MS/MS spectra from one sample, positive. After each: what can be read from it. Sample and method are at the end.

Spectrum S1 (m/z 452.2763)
m=135.1086 i=12
m=161.1313 i=16 <C12H17+>
m=215.1817 i=16
m=237.2180 i=11 <C16H29O+>
m=280.2612 i=16 <C18H34NO+>
m=311.2552 i=100 <C19H35O3+>
m=312.2574 i=17
m=357.2800 i=16
m=431.2419 i=14
m=449.2592 i=16
The ion is C21H43NO7P+. (p = 0.98). Retention 333 s.

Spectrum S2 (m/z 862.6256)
m=184.0686 i=8
m=252.2675 i=7 <C17H34N+>
m=264.2659 i=100 <C18H34N+>
m=265.2689 i=15
m=282.2749 i=12 <C18H36NO+>
m=490.4959 i=4 <C33H64NO+>
m=502.4937 i=10
m=520.5070 i=33 <C34H66NO2+>
m=521.5072 i=13
m=682.5662 i=8 <C44H76NO4+>
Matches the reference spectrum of Hex2Cer 18:1;O2/16:0: C46H87NO13, ion [M+H]+. Double-bond positions are not determined. Retention 494 s.

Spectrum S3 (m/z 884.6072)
m=184.0684 i=32
m=283.0214 i=3
m=283.1085 i=2
m=365.1041 i=4
m=437.1805 i=3
m=613.4733 i=2 <C37H66NaO5+>
m=722.5485 i=8
m=723.4605 i=2 <C38H68NaO11+>
m=723.5587 i=9 <C39H79O11+>
m=884.6050 i=100 <precursor>
The ion is C46H87NNaO13+. This ion alone may not settle the call. (p = 0.98). Retention 496 s.

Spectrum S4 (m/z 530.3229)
m=98.9800 i=13
m=105.0652 i=11
m=121.0959 i=8
m=133.0965 i=12
m=147.1131 i=9
m=189.1593 i=8
m=358.3048 i=25 <C24H40NO+>
m=359.3142 i=13 <C21H43O4+>
m=389.3015 i=100 <C25H41O3+>
m=390.3072 i=24
The ion is C27H49NO7P+. Likely class: Glycerophospholipids. (p = 0.99). Retention 366 s.

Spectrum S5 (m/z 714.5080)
m=109.0969 i=11
m=149.1295 i=11 <C11H17+>
m=184.0623 i=12
m=239.2337 i=13 <C16H31O+>
m=304.2569 i=10
m=313.2650 i=16
m=317.2350 i=22
m=335.2544 i=11 <C21H35O3+>
m=573.4833 i=100 <C37H65O4+>
m=574.4880 i=35
PE 34:3, C39H72NO8P, [M+H]+; phosphatidylethanolamine by its class-specific fragments. Retention 474 s.

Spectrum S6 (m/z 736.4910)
m=109.0942 i=7
m=117.0636 i=7
m=184.0717 i=43 <C5H15NO4P+>
m=211.2039 i=24 <C14H27O+>
m=285.2413 i=8 <C17H33O3+>
m=354.2764 i=8
m=385.2789 i=6
m=595.4711 i=100 <C39H63O4+>
m=596.4750 i=54 <C35H67NO4P+>
m=597.4785 i=16
The ion is C41H71NO8P+. Likely class: Glycerophospholipids. (p = 0.99). Retention 502 s.

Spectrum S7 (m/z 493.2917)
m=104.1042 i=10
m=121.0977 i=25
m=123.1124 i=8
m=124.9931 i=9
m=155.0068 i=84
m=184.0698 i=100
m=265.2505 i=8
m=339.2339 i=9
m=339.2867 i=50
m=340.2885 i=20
No confident match or formula. Retention 395 s.

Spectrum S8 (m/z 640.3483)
m=95.0826 i=3
m=109.0976 i=3
m=180.0764 i=4
m=188.0907 i=9 <C8H14NO4+>
m=220.0340 i=14 <C7H11NO5P+>
m=268.0613 i=6
m=286.0681 i=4
m=337.2724 i=100 <C21H37O3+>
m=338.2742 i=24
m=339.2790 i=4
The ion is C29H55NO12P+. (p = 1.00). Retention 331 s.

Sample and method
Source given for the study: animalia
Mass spectrometer: maXis
Preparation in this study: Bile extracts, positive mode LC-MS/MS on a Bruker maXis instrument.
Method: positive mode LC-MS/MS, maXis
Material: bile
Project: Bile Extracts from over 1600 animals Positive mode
